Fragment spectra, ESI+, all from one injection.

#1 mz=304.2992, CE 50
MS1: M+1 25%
91.0541 100 C7H7+
304.2993 74 precursor
58.0650 36 C3H8N+
212.2366 19 C14H30N+ loss of C7H8
70.9329 3
-> Benzododecinium, CCCCCCCCCCCC[N+](C)(C)Cc1ccccc1 or a close isomer (C21H38N, [M]+). Class: Benzene and substituted derivatives. (p = 0.97). RT 15.6 min.
Candidates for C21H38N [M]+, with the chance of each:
0.97 Benzododecinium, CCCCCCCCCCCC[N+](C)(C)Cc1ccccc1
0.03 other

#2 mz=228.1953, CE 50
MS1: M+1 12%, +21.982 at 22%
67.0542 100 C5H7+
95.0855 81 C7H11+
55.0544 79 C4H7+
81.0698 76 C6H9+
66.0765 34
83.0861 31 C6H11+
59.9397 31
-> Ion formula C13H26NO2+; adduct and structure open. (p = 1.00). RT 15.6 min.

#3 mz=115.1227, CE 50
72.0806 100 C4H10N+ loss of C2H5N
55.0542 46 C4H7+ loss of C2H8N2
70.0651 30 C4H8N+ loss of C2H7N
44.0495 13 C2H6N+ loss of C4H9N
87.0917 7 C4H11N2+ loss of C2H4
115.1229 7 precursor
59.0692 7
-> C6H15N2+; most likely C6H14N2 as [M+H]+. No structure assigned. (p = 0.74). RT 15.6 min.
Candidates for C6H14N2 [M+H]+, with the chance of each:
0.05 2,4,5-trimethylimidazolidine, CC1NC(C)C(C)N1
0.04 2-methyl-1,3-diazepane, CC1NCCCCN1
0.04 N'-ethenylbutane-1,4-diamine, C=CNCCCCN
0.03 2-(aziridin-1-yl)-2-methylpropan-1-amine, CC(C)(CN)N1CC1
0.84 other

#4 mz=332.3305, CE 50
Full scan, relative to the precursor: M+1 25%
91.0541 100 C7H7+
332.3307 58 precursor
58.0650 37 C3H8N+
240.2683 21 C16H34N+ loss of C7H8
-> Benzyl-dimethyl-tetradecylammonium, CCCCCCCCCCCCCC[N+](C)(C)Cc1ccccc1 or a close isomer (C23H42N, [M]+). Class: Benzene and substituted derivatives. (p = 0.97). RT 15.7 min.
Candidates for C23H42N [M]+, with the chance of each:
0.97 Benzyl-dimethyl-tetradecylammonium, CCCCCCCCCCCCCC[N+](C)(C)Cc1ccccc1
0.03 other

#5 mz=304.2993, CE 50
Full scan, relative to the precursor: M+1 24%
91.0542 100 C7H7+
304.3000 70 precursor
58.0650 38 C3H8N+
212.2374 23 C14H30N+ loss of C7H8
196.7906 4
125.1095 4
67.8989 3
-> Ion formula C21H38N+; adduct and structure open. Class: Benzene and substituted derivatives. (p = 1.00). RT 15.7 min.

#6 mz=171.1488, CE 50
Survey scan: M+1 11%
46.0651 100 C2H8N+
72.0445 82 C3H6NO+ loss of C6H13N
89.0710 53 C3H9N2O+ loss of C6H10
55.0540 34 C4H7+
171.1502 25 precursor
-> C9H19N2O+; most likely C9H18N2O as [M+H]+. No structure assigned. Class: Organic carbonic acids and derivatives. (p = 0.99). RT 15.7 min.
Candidates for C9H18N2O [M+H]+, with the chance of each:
0.31 3-Cyclohexyl-1,1-dimethylurea, CN(C)C(=O)NC1CCCCC1
0.69 other

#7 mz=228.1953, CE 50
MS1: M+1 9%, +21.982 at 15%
55.0541 100 C4H7+
67.0543 89 C5H7+
95.0857 88 C7H11+
81.0702 83 C6H9+
69.0697 65 C5H9+
152.8759 61
203.0919 45
-> Ion formula C13H26NO2+; adduct and structure open. (p = 1.00). RT 15.7 min.

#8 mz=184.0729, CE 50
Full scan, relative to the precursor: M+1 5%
184.0733 100 precursor
86.0963 84 C5H12N+ loss of H3PO4
124.9999 74 C2H6O4P+ loss of C3H9N
60.0808 18 C3H10N+
98.9845 11 H4O4P+ loss of C5H11N
72.0808 10 C4H10N+
71.0728 8
45.0336 8 C2H5O+
78.0677 5
160.1964 5
55.9940 4
75.9580 4
-> Ion formula C5H15NO4P+; adduct and structure open. (p = 1.00). RT 15.7 min.

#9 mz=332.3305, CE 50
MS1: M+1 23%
91.0541 100 C7H7+
332.3305 57 precursor
58.0650 40 C3H8N+
240.2685 23 C16H34N+ loss of C7H8
154.9745 3
-> Benzyl-dimethyl-tetradecylammonium, CCCCCCCCCCCCCC[N+](C)(C)Cc1ccccc1 or a close isomer (C23H42N, [M]+). Class: Benzene and substituted derivatives. (p = 0.96). RT 15.7 min.
Candidates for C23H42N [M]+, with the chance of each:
0.96 Benzyl-dimethyl-tetradecylammonium, CCCCCCCCCCCCCC[N+](C)(C)Cc1ccccc1
0.04 other

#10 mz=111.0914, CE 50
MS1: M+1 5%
111.0915 100 precursor
70.0651 19 C4H8N+ loss of C2H3N
78.9201 2
78.0641 2
-> Ion formula C6H11N2+; adduct and structure open. (p = 0.99). RT 15.7 min.

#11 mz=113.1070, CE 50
113.1073 100 precursor
70.0651 27 C4H8N+ loss of C2H5N
96.0807 23 C6H10N+ loss of NH3
44.0495 8 C2H6N+ loss of C4H7N
90.8798 4
-> Ion formula C6H13N2+; adduct and structure open. (p = 1.00). RT 15.7 min.
Candidates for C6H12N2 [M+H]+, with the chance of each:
0.06 2,4,5-trimethyl-2,3-dihydro-1H-imidazole, CC1=C(C)NC(C)N1
0.06 5,6-dimethyl-1,2,3,6-tetrahydropyrazine, CC1=NCCNC1C
0.06 1,2,3,6,7,8-hexahydro-1,4-diazocine, C1=NCCNCCC1
0.03 1-[(2R)-pyrrolidin-2-yl]ethanimine, CC(=N)C1CCCN1
0.79 other

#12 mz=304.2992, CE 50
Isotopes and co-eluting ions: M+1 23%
91.0541 100 C7H7+
304.2997 49 precursor
58.0650 36 C3H8N+
212.2371 26 C14H30N+ loss of C7H8
140.0412 4
-> Benzododecinium, CCCCCCCCCCCC[N+](C)(C)Cc1ccccc1 or a close isomer (C21H38N, [M]+). Class: Benzene and substituted derivatives. (p = 0.97). RT 15.7 min.
Candidates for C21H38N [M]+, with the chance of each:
0.97 Benzododecinium, CCCCCCCCCCCC[N+](C)(C)Cc1ccccc1
0.03 other

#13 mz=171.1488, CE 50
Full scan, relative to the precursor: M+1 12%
72.0444 100 C3H6NO+ loss of C6H13N
89.0709 79 C3H9N2O+ loss of C6H10
46.0651 79 C2H8N+
171.1502 51 precursor
55.0542 39 C4H7+
83.0855 35 C6H11+ (*C1CCCCC1)
106.9944 27
40.9989 26
88.9178 25
-> [M+H]+ of C9H18N2O: 3-Cyclohexyl-1,1-dimethylurea, CN(C)C(=O)NC1CCCCC1. Class: Organic carbonic acids and derivatives. (p = 0.91). RT 15.8 min.
Candidates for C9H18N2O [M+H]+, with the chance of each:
0.91 3-Cyclohexyl-1,1-dimethylurea, CN(C)C(=O)NC1CCCCC1
0.09 other

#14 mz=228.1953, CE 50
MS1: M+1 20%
95.0858 100 C7H11+
81.0700 88 C6H9+
67.0543 68 C5H7+
55.0542 51 C4H7+
97.1011 46 C7H13+
109.1014 32 C8H13+
-> Ion formula C13H26NO2+; adduct and structure open. (p = 1.00). RT 15.8 min.

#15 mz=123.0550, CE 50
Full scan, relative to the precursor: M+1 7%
123.0552 100 precursor
80.0493 18 C5H6N+ loss of HNCO
76.0942 6
96.0442 4 C5H6NO+ loss of HCN
78.0344 2 C5H4N+ loss of CH3NO
52.9132 2
-> C6H7N2O+; most likely C6H6N2O as [M+H]+. No structure assigned. (p = 0.90). RT 15.8 min.
Candidates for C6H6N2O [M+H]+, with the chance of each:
0.43 Nicotinamide, NC(=O)c1cccnc1
0.12 Isonicotinamide, NC(=O)c1ccncc1
0.45 other

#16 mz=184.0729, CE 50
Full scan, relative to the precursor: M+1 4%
86.0963 100 C5H12N+ loss of H3PO4
184.0733 89 precursor
124.9997 77 C2H6O4P+ loss of C3H9N
60.0807 19 C3H10N+
98.9841 16 H4O4P+ loss of C5H11N
45.0335 8 C2H5O+
72.0810 8 C4H10N+
71.0730 6
104.1075 4
139.0919 3
-> Ion formula C5H15NO4P+; adduct and structure open. (p = 1.00). RT 15.8 min.

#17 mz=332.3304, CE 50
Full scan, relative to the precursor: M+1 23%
91.0541 100 C7H7+
332.3307 54 precursor
58.0650 42 C3H8N+
240.2686 25 C16H34N+ loss of C7H8
74.0816 2
-> Benzyl-dimethyl-tetradecylammonium, CCCCCCCCCCCCCC[N+](C)(C)Cc1ccccc1 or a close isomer (C23H42N, [M]+). Class: Benzene and substituted derivatives. (p = 0.96). RT 15.8 min.
Candidates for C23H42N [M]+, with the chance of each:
0.96 Benzyl-dimethyl-tetradecylammonium, CCCCCCCCCCCCCC[N+](C)(C)Cc1ccccc1
0.04 other

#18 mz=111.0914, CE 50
111.0915 100 precursor
70.0651 17 C4H8N+ loss of C2H3N
46.9997 2
43.0541 2 C3H7+ loss of C3H4N2
69.0883 2
-> Ion formula C6H11N2+; adduct and structure open. (p = 0.99). RT 15.8 min.

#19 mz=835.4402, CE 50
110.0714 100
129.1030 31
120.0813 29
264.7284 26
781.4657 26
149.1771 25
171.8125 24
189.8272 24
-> Unassigned. RT 15.8 min.

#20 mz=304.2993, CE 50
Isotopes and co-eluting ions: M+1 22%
91.0541 100 C7H7+
304.2989 62 precursor
58.0650 31 C3H8N+
212.2380 22 C14H30N+ loss of C7H8
138.9151 5
58.9573 3
-> Benzododecinium, CCCCCCCCCCCC[N+](C)(C)Cc1ccccc1 or a close isomer (C21H38N, [M]+). Class: Benzene and substituted derivatives. (p = 0.97). RT 15.8 min.
Candidates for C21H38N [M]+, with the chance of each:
0.97 Benzododecinium, CCCCCCCCCCCC[N+](C)(C)Cc1ccccc1
0.03 other

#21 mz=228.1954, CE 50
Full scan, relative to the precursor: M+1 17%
95.0856 100 C7H11+
81.0699 66 C6H9+
83.0855 33 C6H11+
55.0543 32 C4H7+
67.0543 29 C5H7+
-> Ion formula C13H26NO2+; adduct and structure open. (p = 1.00). RT 15.8 min.

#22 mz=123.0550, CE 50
123.0552 100 precursor
80.0493 23 C5H6N+ loss of HNCO
76.0941 7
96.0443 5 C5H6NO+ loss of HCN
54.9982 2
106.0288 2 C6H4NO+ loss of NH3
-> C6H7N2O+; most likely C6H6N2O as [M+H]+. No structure assigned. (p = 0.95). RT 15.9 min.
Candidates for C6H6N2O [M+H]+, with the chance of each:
0.48 Nicotinamide, NC(=O)c1cccnc1
0.10 Isonicotinamide, NC(=O)c1ccncc1
0.42 other

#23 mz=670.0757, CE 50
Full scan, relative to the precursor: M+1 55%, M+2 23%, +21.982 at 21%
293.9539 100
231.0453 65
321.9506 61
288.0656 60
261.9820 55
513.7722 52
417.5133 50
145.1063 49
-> No annotation. RT 15.9 min.

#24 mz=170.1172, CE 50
55.0543 100 C4H7+
107.0853 47 C8H11+ loss of CH5NO2
108.8769 40
83.0851 39 C6H11+ loss of C3H5NO2
-> Ion formula C9H16NO2+; adduct and structure open. (p = 0.99). RT 15.9 min.

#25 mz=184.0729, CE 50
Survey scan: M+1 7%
86.0964 100 C5H12N+ loss of H3PO4
184.0733 98 precursor
124.9997 80 C2H6O4P+ loss of C3H9N
98.9844 26 H4O4P+ loss of C5H11N
60.0808 25 C3H10N+
72.0810 12 C4H10N+
45.0334 10 C2H5O+
104.1069 9 C5H14NO+ loss of HPO3
146.1449 7
150.0927 6
98.9769 6
-> Ion formula C5H15NO4P+; adduct and structure open. (p = 1.00). RT 15.9 min.

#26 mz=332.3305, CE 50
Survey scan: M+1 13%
91.0541 100 C7H7+
332.3307 58 precursor
58.0650 42 C3H8N+
240.2684 25 C16H34N+ loss of C7H8
69.0639 3
70.0701 3
87.0216 2
-> Ion formula C23H42N+; adduct and structure open. Class: Benzene and substituted derivatives. (p = 1.00). RT 15.9 min.

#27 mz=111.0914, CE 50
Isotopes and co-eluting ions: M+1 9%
111.0915 100 precursor
70.0651 22 C4H8N+ loss of C2H3N
54.0365 2
43.0540 2 C3H7+ loss of C3H4N2
-> Ion formula C6H11N2+; adduct and structure open. (p = 0.99). RT 15.9 min.

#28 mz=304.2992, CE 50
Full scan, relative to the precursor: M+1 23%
91.0540 100 C7H7+
304.2988 55 precursor
58.0650 33 C3H8N+
212.2373 22 C14H30N+ loss of C7H8
297.0181 4
213.7666 4
-> Ion formula C21H38N+; adduct and structure open. Class: Benzene and substituted derivatives. (p = 1.00). RT 15.9 min.

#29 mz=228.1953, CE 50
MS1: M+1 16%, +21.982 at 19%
95.0857 100 C7H11+
67.0540 61 C5H7+
81.0698 59 C6H9+
109.1010 54 C8H13+
55.0543 49 C4H7+
83.0851 26 C6H11+
-> Ion formula C13H26NO2+; adduct and structure open. (p = 1.00). RT 15.9 min.

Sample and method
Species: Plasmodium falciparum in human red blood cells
MS platform: Thermo Orbitrap Exploris 240
Material: red blood cells
Dose: 41 µM
Time: 12 h
Health: infected
Strain: PfD7-GFP
This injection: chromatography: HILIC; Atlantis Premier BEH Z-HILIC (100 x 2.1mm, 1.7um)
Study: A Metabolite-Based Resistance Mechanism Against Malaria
